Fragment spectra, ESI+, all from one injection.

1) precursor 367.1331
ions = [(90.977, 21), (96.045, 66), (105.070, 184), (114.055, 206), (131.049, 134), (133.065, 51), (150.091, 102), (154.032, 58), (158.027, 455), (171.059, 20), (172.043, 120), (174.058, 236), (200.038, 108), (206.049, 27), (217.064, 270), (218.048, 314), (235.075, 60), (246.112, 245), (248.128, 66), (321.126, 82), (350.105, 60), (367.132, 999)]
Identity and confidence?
C17H23N2O5S+; most likely C17H22N2O5S as [M+H]+. No structure assigned. Likely class: Carboxylic acids and derivatives. (p = 0.97). Observed at 7.8 min.
Peaks: m/z 96.045 C5H6NO+; m/z 105.070 C8H9+; m/z 114.055 C5H8NO2+; m/z 131.049 C9H7O+; m/z 133.065 C9H9O+; m/z 150.091 C9H12NO+; m/z 154.032 C7H8NOS+; m/z 158.027 C6H8NO2S+; m/z 171.059 C7H11N2OS+ loss of C10H12O4; m/z 172.043 C7H10NO2S+ loss of C10H13NO3; m/z 174.058 C7H12NO2S+ loss of C10H11NO3; m/z 200.038 C8H10NO3S+ loss of C9H13NO2; m/z 206.049 C7H12NO4S+ loss of C10H11NO; m/z 218.048 C8H12NO4S+ loss of C9H11NO; m/z 246.112 C14H16NO3+ loss of C3H7NO2S; m/z 248.128 C14H18NO3+ loss of C3H5NO2S; m/z 367.132 C17H23N2O5S+ (precursor)

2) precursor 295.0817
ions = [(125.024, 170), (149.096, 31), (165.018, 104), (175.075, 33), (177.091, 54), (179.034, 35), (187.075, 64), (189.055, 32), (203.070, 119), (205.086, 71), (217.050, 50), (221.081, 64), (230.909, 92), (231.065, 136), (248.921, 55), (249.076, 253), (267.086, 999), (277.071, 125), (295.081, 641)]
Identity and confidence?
The ion is C14H15O7+. (p = 0.99). Observed at 7.8 min.
Peaks: m/z 125.024 C6H5O3+ loss of C8H10O4; m/z 165.018 C8H5O4+ loss of C6H10O3; m/z 177.091 C11H13O2+ loss of C3H2O5; m/z 187.075 C12H11O2+ loss of C2H4O5; m/z 203.070 C12H11O3+ loss of C2H4O4; m/z 205.086 C12H13O3+ loss of C2H2O4; m/z 217.050 C12H9O4+ loss of C2H6O3; m/z 221.081 C12H13O4+ loss of C2H2O3; m/z 231.065 C13H11O4+ loss of CH2O2 + H2O; m/z 249.076 C13H13O5+ loss of CH2O2; m/z 267.086 C13H15O6+ loss of CO; m/z 277.071 C14H13O6+ loss of H2O; m/z 295.081 C14H15O7+ (precursor)

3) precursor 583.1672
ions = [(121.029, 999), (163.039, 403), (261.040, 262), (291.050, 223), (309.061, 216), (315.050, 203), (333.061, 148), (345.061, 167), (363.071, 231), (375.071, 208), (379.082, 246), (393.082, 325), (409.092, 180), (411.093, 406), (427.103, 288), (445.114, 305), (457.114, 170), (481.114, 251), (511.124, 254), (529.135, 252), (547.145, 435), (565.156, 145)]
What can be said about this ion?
C26H31O15+; most likely C26H30O15 as [M+H]+. No structure assigned. (p = 0.98). Observed at 7.2 min.
Candidates for C26H30O15 [M+H]+, with the chance of each: O=C(CC(=O)c1c(O)c(C2OCC(O)C(O)C2O)c(O)c(C2OC(CO)C(O)C(O)C2O)c1O)c1ccc(O)cc1: 12%; other: 88%
Peaks: m/z 121.029 C7H5O2+; m/z 163.039 C9H7O3+; m/z 261.040 C13H9O6+; m/z 291.050 C14H11O7+; m/z 309.061 C14H13O8+; m/z 315.050 C16H11O7+; m/z 333.061 C16H13O8+; m/z 345.061 C17H13O8+; m/z 363.071 C17H15O9+; m/z 375.071 C18H15O9+; m/z 393.082 C18H17O10+ loss of C8H14O5; m/z 411.093 C18H19O11+ loss of C8H12O4; m/z 445.114 C22H21O10+ loss of C4H10O5; m/z 457.114 C23H21O10+ loss of C3H10O5; m/z 481.114 C25H21O10+ loss of CH10O5; m/z 511.124 C26H23O11+ loss of H8O4; m/z 529.135 C26H25O12+ loss of 3 H2O; m/z 547.145 C26H27O13+ loss of 2 H2O; m/z 565.156 C26H29O14+ loss of H2O

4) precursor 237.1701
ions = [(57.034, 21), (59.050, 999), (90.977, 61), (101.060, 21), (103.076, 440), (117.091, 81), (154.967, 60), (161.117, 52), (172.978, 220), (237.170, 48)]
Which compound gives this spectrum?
C11H25O5+; most likely C11H24O5 as [M+H]+. No structure assigned. Likely class: Organooxygen compounds. (p = 0.96). Observed at 7.6 min.
Peaks: m/z 59.050 C3H7O+ loss of C8H18O4; m/z 103.076 C5H11O2+ loss of C6H14O3; m/z 117.091 C6H13O2+ loss of C5H12O3; m/z 161.117 C8H17O3+ loss of C3H8O2; m/z 237.170 C11H25O5+ (precursor)

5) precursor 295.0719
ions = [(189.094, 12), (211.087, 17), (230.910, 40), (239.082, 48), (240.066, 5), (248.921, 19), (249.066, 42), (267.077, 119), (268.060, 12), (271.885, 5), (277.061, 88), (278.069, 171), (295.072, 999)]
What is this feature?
C16H11N2O4+; most likely C16H10N2O4 as [M+H]+. No structure assigned. (p = 0.72). Observed at 7.1 min.
Candidates for C16H10N2O4 [M+H]+, with the chance of each: 2-(5,6-dihydroxy-1H-indol-2-yl)-1H-indole-5,6-dione, O=C1C=c2cc(-c3cc4cc(O)c(O)cc4[nH]3)[nH]c2=CC1=O: 17%; 2-(5,6-dihydroxy-1H-indol-4-yl)-1H-indole-5,6-dione, O=C1C=c2cc(-c3c(O)c(O)cc4[nH]ccc34)[nH]c2=CC1=O: 5%; 2-(2,5-dihydroxy-1H-indol-3-yl)-5-hydroxyindol-3-one, O=C1C(c2c(O)[nH]c3ccc(O)cc23)=Nc2ccc(O)cc21: 5%; O=C1C(=C2Nc3ccc(O)cc3C2=O)Nc2ccc(O)cc21 (in silico): 4%; other: 69%
Peaks: m/z 211.087 C13H11N2O+ loss of C3O3; m/z 239.082 C14H11N2O2+ loss of C2O2; m/z 249.066 C15H9N2O2+ loss of CH2O2; m/z 267.077 C15H11N2O3+ loss of CO; m/z 268.060 C15H10NO4+ loss of HCN; m/z 277.061 C16H9N2O3+ loss of H2O; m/z 278.069 C16H10N2O3+•; m/z 295.072 C16H11N2O4+ (precursor)

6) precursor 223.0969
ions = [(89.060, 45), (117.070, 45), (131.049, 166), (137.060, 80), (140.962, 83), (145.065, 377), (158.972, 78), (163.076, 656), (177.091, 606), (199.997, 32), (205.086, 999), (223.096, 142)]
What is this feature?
The ion is C12H15O4+. (p = 1.00). Observed at 7.4 min.
Peaks: m/z 89.060 C4H9O2+ loss of C8H6O2; m/z 117.070 C9H9+ loss of C3H6O4; m/z 131.049 C9H7O+ loss of C3H8O3; m/z 137.060 C8H9O2+ loss of C4H6O2; m/z 145.065 C10H9O+ loss of C2H6O3; m/z 163.076 C10H11O2+ loss of C2H4O2; m/z 177.091 C11H13O2+ loss of CH2O2; m/z 205.086 C12H13O3+ loss of H2O; m/z 223.096 C12H15O4+ (precursor)

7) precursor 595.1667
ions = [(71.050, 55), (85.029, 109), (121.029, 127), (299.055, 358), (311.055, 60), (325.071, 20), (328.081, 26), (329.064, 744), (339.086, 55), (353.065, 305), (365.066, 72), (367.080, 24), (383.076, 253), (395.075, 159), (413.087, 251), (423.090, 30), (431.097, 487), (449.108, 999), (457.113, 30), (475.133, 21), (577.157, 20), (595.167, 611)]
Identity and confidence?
The ion is C27H31O15+. (p = 1.00). Observed at 8.6 min.
Peaks: m/z 71.050 C4H7O+; m/z 85.029 C4H5O2+; m/z 121.029 C7H5O2+; m/z 299.055 C16H11O6+; m/z 339.086 C19H15O6+; m/z 353.065 C19H13O7+; m/z 383.076 C20H15O8+; m/z 413.087 C21H17O9+ loss of C6H14O6; m/z 431.097 C21H19O10+ loss of C6H12O5; m/z 449.108 C21H21O11+ loss of C6H10O4; m/z 595.167 C27H31O15+ (precursor)

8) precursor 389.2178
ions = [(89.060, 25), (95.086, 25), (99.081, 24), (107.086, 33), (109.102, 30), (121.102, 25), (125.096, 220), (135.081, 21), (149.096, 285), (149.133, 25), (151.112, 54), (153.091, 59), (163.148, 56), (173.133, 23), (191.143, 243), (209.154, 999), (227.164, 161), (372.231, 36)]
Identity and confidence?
C19H33O8+; most likely C19H32O8 as [M+H]+. No structure assigned. Likely class: Fatty Acyls. (p = 0.80). Observed at 7.4 min.
Peaks: m/z 125.096 C8H13O+; m/z 149.096 C10H13O+; m/z 151.112 C10H15O+; m/z 153.091 C9H13O2+; m/z 163.148 C12H19+; m/z 191.143 C13H19O+ loss of C6H14O7; m/z 209.154 C13H21O2+ loss of C6H12O6; m/z 227.164 C13H23O3+ loss of C6H10O5

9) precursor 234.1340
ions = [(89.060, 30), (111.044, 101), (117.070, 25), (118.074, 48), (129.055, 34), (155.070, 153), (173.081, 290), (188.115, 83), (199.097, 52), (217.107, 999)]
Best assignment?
The ion is C10H20NO5+. (p = 1.00). Observed at 8.8 min.
Peaks: m/z 111.044 C6H7O2+ loss of C4H13NO3; m/z 155.070 C8H11O3+ loss of C2H9NO2; m/z 173.081 C8H13O4+ loss of C2H7NO; m/z 199.097 C10H15O4+ loss of H2O + NH3; m/z 217.107 C10H17O5+ loss of NH3

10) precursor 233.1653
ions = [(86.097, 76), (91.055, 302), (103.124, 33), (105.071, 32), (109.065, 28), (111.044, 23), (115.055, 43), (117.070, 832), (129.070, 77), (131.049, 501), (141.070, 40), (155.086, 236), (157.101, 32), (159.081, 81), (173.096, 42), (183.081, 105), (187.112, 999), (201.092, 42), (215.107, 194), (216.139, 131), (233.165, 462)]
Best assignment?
C14H21N2O+; most likely C14H20N2O as [M+H]+. No structure assigned. (p = 0.88). Observed at 8.9 min.
Candidates for C14H20N2O [M+H]+, with the chance of each: N-(5-aminopentyl)-3-phenylprop-2-enamide, NCCCCCNC(=O)C=Cc1ccccc1 (in silico): 15%; other: 85%
Peaks: m/z 86.097 C5H12N+ loss of C9H9NO; m/z 91.055 C7H7+ loss of C7H14N2O; m/z 115.055 C9H7+ loss of C5H14N2O; m/z 117.070 C9H9+ loss of C5H12N2O; m/z 129.070 C10H9+ loss of C4H12N2O; m/z 131.049 C9H7O+ loss of C5H14N2; m/z 155.086 C12H11+ loss of C2H10N2O; m/z 159.081 C11H11O+ loss of C3H10N2; m/z 173.096 C12H13O+ loss of C2H8N2; m/z 187.112 C13H15O+ loss of CH6N2; m/z 216.139 C14H18NO+ loss of NH3; m/z 233.165 C14H21N2O+ (precursor)

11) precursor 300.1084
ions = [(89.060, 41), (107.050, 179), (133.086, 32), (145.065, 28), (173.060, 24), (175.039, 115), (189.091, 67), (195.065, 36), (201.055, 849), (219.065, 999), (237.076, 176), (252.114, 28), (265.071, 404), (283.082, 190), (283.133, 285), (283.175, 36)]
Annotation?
The ion is C13H18NO7+. (p = 1.00). Observed at 8.9 min.
Peaks: m/z 89.060 C4H9O2+; m/z 107.050 C7H7O+ loss of C6H11NO6; m/z 175.039 C10H7O3+ loss of C3H11NO4; m/z 189.091 C12H13O2+ loss of CH5NO5; m/z 201.055 C12H9O3+ loss of CH9NO4; m/z 219.065 C12H11O4+ loss of CH7NO3; m/z 237.076 C12H13O5+ loss of CH5NO2; m/z 265.071 C13H13O6+ loss of H2O + NH3; m/z 283.082 C13H15O7+ loss of NH3

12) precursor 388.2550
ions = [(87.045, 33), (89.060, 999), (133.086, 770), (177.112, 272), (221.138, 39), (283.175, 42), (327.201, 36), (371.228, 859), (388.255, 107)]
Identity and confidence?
C16H34O9, seen as [M+NH4]+; assigned to Octaethylene glycol, OCCOCCOCCOCCOCCOCCOCCOCCO. Likely class: Organooxygen compounds. (p = 0.92). Observed at 7.4 min.
Candidates for C16H34O9 [M+NH4]+, with the chance of each: Octaethylene glycol, OCCOCCOCCOCCOCCOCCOCCOCCO: 92%; other: 8%
Peaks: m/z 89.060 C4H9O2+ (piece *CCOCCO); m/z 133.086 C6H13O3+ (piece *CCOCCOCCO); m/z 177.112 C8H17O4+ (piece *CCOCCOCCOCCO); m/z 283.175 C12H27O7+ (piece *OCCOCCOCCOCCOCCOCCO); m/z 371.228 C16H35O9+ loss of NH3; m/z 388.255 C16H38NO9+ (precursor)

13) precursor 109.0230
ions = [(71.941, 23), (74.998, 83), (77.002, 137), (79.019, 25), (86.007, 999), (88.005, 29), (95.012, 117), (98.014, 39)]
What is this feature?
No confident match or formula. Observed at 6.8 min.

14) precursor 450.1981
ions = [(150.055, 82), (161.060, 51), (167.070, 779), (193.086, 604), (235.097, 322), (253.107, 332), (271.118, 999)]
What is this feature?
C19H32NO11+; most likely C19H28O11 as [M+NH4]+. No structure assigned. (p = 0.97). Observed at 7.6 min.
Peaks: m/z 150.055 C8H8NO2+; m/z 161.060 C10H9O2+; m/z 167.070 C9H11O3+; m/z 193.086 C11H13O3+; m/z 235.097 C13H15O4+; m/z 253.107 C13H17O5+ loss of C6H15NO6; m/z 271.118 C13H19O6+ loss of C6H13NO5

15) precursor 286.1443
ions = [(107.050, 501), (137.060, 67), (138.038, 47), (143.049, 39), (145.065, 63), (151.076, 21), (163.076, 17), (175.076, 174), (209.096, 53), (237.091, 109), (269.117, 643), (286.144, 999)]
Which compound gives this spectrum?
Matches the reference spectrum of Coclaurine. Formula C17H19NO3, ion [M+H]+, structure COc1cc2c(cc1O)C(Cc1ccc(O)cc1)NCC2. Belongs to Organoheterocyclic compounds > Isoquinolines and derivatives. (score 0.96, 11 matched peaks). Observed at 7.0 min.
Peaks: m/z 107.050 C7H7O+ hydroxybenzyl; m/z 137.060 C8H9O2+ loss of C9H11NO; m/z 143.049 C10H7O+ loss of C7H13NO2; m/z 145.065 C10H9O+ loss of C7H11NO2; m/z 151.076 C9H11O2+ loss of C8H9NO; m/z 163.076 C10H11O2+ loss of C7H9NO; m/z 175.076 C11H11O2+ loss of C6H9NO; m/z 209.096 C15H13O+ loss of C2H7NO2; m/z 237.091 C16H13O2+ loss of CH7NO; m/z 269.117 C17H17O3+ loss of NH3; m/z 286.144 C17H20NO3+ (precursor)

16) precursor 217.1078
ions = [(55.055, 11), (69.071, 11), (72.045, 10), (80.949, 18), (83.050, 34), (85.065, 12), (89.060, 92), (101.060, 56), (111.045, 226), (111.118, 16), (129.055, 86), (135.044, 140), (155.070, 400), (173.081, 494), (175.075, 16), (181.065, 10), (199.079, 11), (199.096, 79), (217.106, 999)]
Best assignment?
The ion is C10H17O5+. (p = 0.99). Observed at 8.9 min.
Peaks: m/z 83.050 C5H7O+ loss of C5H10O4; m/z 89.060 C4H9O2+ loss of C6H8O3; m/z 101.060 C5H9O2+ loss of C5H8O3; m/z 111.045 C6H7O2+ loss of C4H10O3; m/z 129.055 C6H9O3+ loss of C4H8O2; m/z 135.044 C8H7O2+ loss of C2H10O3; m/z 155.070 C8H11O3+ loss of C2H6O2; m/z 173.081 C8H13O4+ loss of C2H4O; m/z 199.096 C10H15O4+ loss of H2O; m/z 217.106 C10H17O5+ (precursor)

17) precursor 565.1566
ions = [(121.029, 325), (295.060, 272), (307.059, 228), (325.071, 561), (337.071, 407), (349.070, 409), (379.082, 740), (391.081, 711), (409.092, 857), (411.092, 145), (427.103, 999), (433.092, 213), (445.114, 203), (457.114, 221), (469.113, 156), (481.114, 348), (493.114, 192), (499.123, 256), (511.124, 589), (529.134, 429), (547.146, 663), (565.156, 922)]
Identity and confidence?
C26H28O14, [M+H]+: Isoschaftoside or an isomer (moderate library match). O=c1cc(-c2ccc(O)cc2)oc2c(C3OC(CO)C(O)C(O)C3O)c(O)c(C3OCC(O)C(O)C3O)c(O)c12 Ambiguous: Schaftoside (O=c1cc(-c2ccc(O)cc2)oc2c(C3OCC(O)C(O)C3O)c(O)c(C3OC(CO)C(O)C(O)C3O)c(O)c12) fits too. (Phenylpropanoids and polyketides / Flavonoids). Observed at 7.3 min.
Peaks: m/z 121.029 C7H5O2+; m/z 295.060 C17H11O5+; m/z 325.071 C18H13O6+; m/z 337.071 C19H13O6+; m/z 427.103 C22H19O9+ loss of C4H10O5; m/z 433.092 C24H17O8+ loss of C2H12O6; m/z 457.114 C23H21O10+ loss of C3H8O4; m/z 469.113 C24H21O10+ loss of C2H8O4; m/z 481.114 C25H21O10+ loss of CH8O4; m/z 493.114 C26H21O10+ loss of H8O4; m/z 499.123 C25H23O11+ loss of CH6O3; m/z 511.124 C26H23O11+ loss of 3 H2O; m/z 529.134 C26H25O12+ loss of 2 H2O; m/z 547.146 C26H27O13+ loss of H2O; m/z 565.156 C26H29O14+ (precursor)

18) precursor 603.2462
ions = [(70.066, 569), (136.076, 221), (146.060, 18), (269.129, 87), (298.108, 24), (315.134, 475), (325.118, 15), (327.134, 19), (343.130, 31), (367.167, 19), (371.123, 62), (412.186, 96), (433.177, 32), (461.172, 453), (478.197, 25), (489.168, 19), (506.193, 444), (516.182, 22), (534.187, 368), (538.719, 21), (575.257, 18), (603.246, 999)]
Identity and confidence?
C32H35N4O8+; most likely C32H34N4O8 as [M+H]+. No structure assigned. Likely class: Carboxylic acids and derivatives. (p = 0.97). Observed at 7.5 min.
Peaks: m/z 70.066 C4H8N+; m/z 136.076 C8H10NO+; m/z 269.129 C16H17N2O2+; m/z 298.108 C17H16NO4+; m/z 315.134 C17H19N2O4+; m/z 343.130 C18H19N2O5+; m/z 371.123 C19H19N2O6+; m/z 412.186 C22H26N3O5+ loss of C10H9NO3; m/z 433.177 C25H25N2O5+ loss of C7H10N2O3; m/z 461.172 C26H25N2O6+ loss of C6H10N2O2; m/z 478.197 C26H28N3O6+ loss of C6H7NO2; m/z 506.193 C27H28N3O7+ loss of C5H7NO; m/z 534.187 C28H28N3O8+ loss of C4H7N; m/z 603.246 C32H35N4O8+ (precursor)

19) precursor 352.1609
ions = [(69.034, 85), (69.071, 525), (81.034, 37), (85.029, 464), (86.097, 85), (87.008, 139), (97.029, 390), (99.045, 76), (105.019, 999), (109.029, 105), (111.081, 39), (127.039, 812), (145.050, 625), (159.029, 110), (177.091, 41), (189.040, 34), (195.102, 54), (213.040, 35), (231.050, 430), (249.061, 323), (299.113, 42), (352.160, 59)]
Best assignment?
C14H26NO9+; most likely C14H22O9 as [M+NH4]+. No structure assigned. (p = 0.99). Observed at 8.3 min.
Candidates for C14H22O9 [M+NH4]+, with the chance of each: CC(C)=CCOC1OC(COC(=O)CC(=O)O)C(O)C(O)C1O (in silico): 10%; C=CC(C)(C)OC1OC(COC(=O)CC(=O)O)C(O)C(O)C1O (in silico): 4%; other: 86%
Peaks: m/z 69.034 C4H5O+; m/z 69.071 C5H9+; m/z 85.029 C4H5O2+; m/z 87.008 C3H3O3+; m/z 97.029 C5H5O2+; m/z 99.045 C5H7O2+; m/z 105.019 C3H5O4+; m/z 109.029 C6H5O2+; m/z 127.039 C6H7O3+; m/z 145.050 C6H9O4+; m/z 159.029 C6H7O5+ loss of C8H19NO4; m/z 177.091 C11H13O2+ loss of C3H13NO7; m/z 195.102 C11H15O3+ loss of C3H11NO6; m/z 249.061 C9H13O8+ loss of C5H13NO; m/z 299.113 C14H19O7+ loss of 2 H2O + NH3; m/z 352.160 C14H26NO9+ (precursor)

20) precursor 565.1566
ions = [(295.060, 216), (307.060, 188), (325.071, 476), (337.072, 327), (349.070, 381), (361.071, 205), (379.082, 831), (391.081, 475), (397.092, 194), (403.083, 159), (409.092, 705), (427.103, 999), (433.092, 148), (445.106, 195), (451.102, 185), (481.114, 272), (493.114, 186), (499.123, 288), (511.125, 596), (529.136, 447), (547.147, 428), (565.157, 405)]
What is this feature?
C26H28O14, seen as [M+H]+. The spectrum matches Isoschaftoside, O=c1cc(-c2ccc(O)cc2)oc2c(C3OC(CO)C(O)C(O)C3O)c(O)c(C3OCC(O)C(O)C3O)c(O)c12 (MSI level 2). The spectrum does not separate it from Schaftoside (O=c1cc(-c2ccc(O)cc2)oc2c(C3OCC(O)C(O)C3O)c(O)c(C3OC(CO)C(O)C(O)C3O)c(O)c12). (Flavonoids). Observed at 8.4 min.
Peaks: m/z 295.060 C17H11O5+; m/z 307.060 C18H11O5+; m/z 325.071 C18H13O6+; m/z 337.072 C19H13O6+; m/z 397.092 C21H17O8+ loss of C5H12O6; m/z 403.083 C23H15O7+ loss of C3H14O7; m/z 427.103 C22H19O9+ loss of C4H10O5; m/z 433.092 C24H17O8+ loss of C2H12O6; m/z 451.102 C24H19O9+ loss of C2H10O5; m/z 481.114 C25H21O10+ loss of CH8O4; m/z 493.114 C26H21O10+ loss of H8O4; m/z 499.123 C25H23O11+ loss of CH6O3; m/z 511.125 C26H23O11+ loss of 3 H2O; m/z 529.136 C26H25O12+ loss of 2 H2O; m/z 565.157 C26H29O14+ (precursor)

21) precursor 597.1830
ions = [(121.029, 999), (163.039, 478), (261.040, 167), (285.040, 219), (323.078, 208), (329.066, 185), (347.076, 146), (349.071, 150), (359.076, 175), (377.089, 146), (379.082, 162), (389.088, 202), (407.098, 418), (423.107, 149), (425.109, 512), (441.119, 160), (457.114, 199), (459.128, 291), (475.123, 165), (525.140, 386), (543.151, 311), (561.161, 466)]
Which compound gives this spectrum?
C27H33O15+; most likely C27H32O15 as [M+H]+. No structure assigned. (p = 0.99). Observed at 8.6 min.
Peaks: m/z 121.029 C7H5O2+; m/z 163.039 C9H7O3+; m/z 261.040 C13H9O6+; m/z 285.040 C15H9O6+; m/z 329.066 C17H13O7+; m/z 347.076 C17H15O8+; m/z 389.088 C19H17O9+; m/z 407.098 C19H19O10+ loss of C8H14O5; m/z 425.109 C19H21O11+ loss of C8H12O4; m/z 459.128 C23H23O10+ loss of C4H10O5; m/z 475.123 C23H23O11+ loss of C4H10O4; m/z 525.140 C27H25O11+ loss of H8O4; m/z 543.151 C27H27O12+ loss of 3 H2O; m/z 561.161 C27H29O13+ loss of 2 H2O

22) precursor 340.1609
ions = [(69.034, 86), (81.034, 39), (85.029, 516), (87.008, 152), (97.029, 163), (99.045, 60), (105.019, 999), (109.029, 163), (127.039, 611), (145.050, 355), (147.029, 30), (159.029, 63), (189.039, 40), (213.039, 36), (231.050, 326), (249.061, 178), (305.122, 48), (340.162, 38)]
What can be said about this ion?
C13H26NO9+; most likely C13H22O9 as [M+NH4]+. No structure assigned. (p = 0.99). Observed at 6.7 min.
Candidates for C13H22O9 [M+NH4]+, with the chance of each: CCCCOC1OC(COC(=O)CC(=O)O)C(O)C(O)C1O (in silico): 11%; CC(C)COC1OC(COC(=O)CC(=O)O)C(O)C(O)C1O (in silico): 3%; other: 86%
Peaks: m/z 69.034 C4H5O+; m/z 85.029 C4H5O2+; m/z 87.008 C3H3O3+; m/z 97.029 C5H5O2+; m/z 99.045 C5H7O2+; m/z 105.019 C3H5O4+; m/z 109.029 C6H5O2+; m/z 127.039 C6H7O3+; m/z 145.050 C6H9O4+ loss of C7H17NO5; m/z 159.029 C6H7O5+ loss of C7H19NO4; m/z 340.162 C13H26NO9+ (precursor)

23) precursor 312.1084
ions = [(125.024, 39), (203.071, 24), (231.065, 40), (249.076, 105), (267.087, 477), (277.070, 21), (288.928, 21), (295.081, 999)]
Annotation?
C14H18NO7+; most likely C14H14O7 as [M+NH4]+. No structure assigned. (p = 0.99). Observed at 7.8 min.
Peaks: m/z 231.065 C13H11O4+ loss of CH7NO3; m/z 249.076 C13H13O5+ loss of CH5NO2; m/z 267.087 C13H15O6+ loss of CH3NO; m/z 295.081 C14H15O7+ loss of NH3

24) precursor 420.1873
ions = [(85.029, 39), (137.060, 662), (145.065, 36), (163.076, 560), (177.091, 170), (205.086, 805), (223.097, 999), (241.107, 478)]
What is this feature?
C18H30NO10+; most likely C18H26O10 as [M+NH4]+. No structure assigned. (p = 1.00). Observed at 7.3 min.
Peaks: m/z 137.060 C8H9O2+; m/z 163.076 C10H11O2+; m/z 177.091 C11H13O2+; m/z 205.086 C12H13O3+; m/z 223.097 C12H15O4+ loss of C6H15NO6; m/z 241.107 C12H17O5+ loss of C6H13NO5

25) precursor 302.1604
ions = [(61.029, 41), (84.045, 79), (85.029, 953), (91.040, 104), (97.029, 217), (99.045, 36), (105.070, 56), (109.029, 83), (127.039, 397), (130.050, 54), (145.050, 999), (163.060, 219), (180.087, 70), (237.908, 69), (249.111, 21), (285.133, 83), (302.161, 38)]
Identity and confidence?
The ion is C14H24NO6+. Likely class: Organooxygen compounds. (p = 1.00). Observed at 8.0 min.
Peaks: m/z 61.029 C2H5O2+; m/z 85.029 C4H5O2+; m/z 91.040 C3H7O3+; m/z 97.029 C5H5O2+; m/z 105.070 C8H9+ loss of C6H15NO6; m/z 109.029 C6H5O2+ loss of C8H19NO4; m/z 127.039 C6H7O3+ loss of C8H17NO3; m/z 145.050 C6H9O4+ loss of C8H15NO2; m/z 163.060 C6H11O5+ loss of C8H13NO; m/z 180.087 C6H14NO5+ loss of C8H10O; m/z 285.133 C14H21O6+ loss of NH3; m/z 302.161 C14H24NO6+ (precursor)

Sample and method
Species: Piper methysticum
Mass spectrometer: Q Exactive
Strain: Honokane
Material: stem
Project: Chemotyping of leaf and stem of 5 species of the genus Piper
Keywords: piper
Accession: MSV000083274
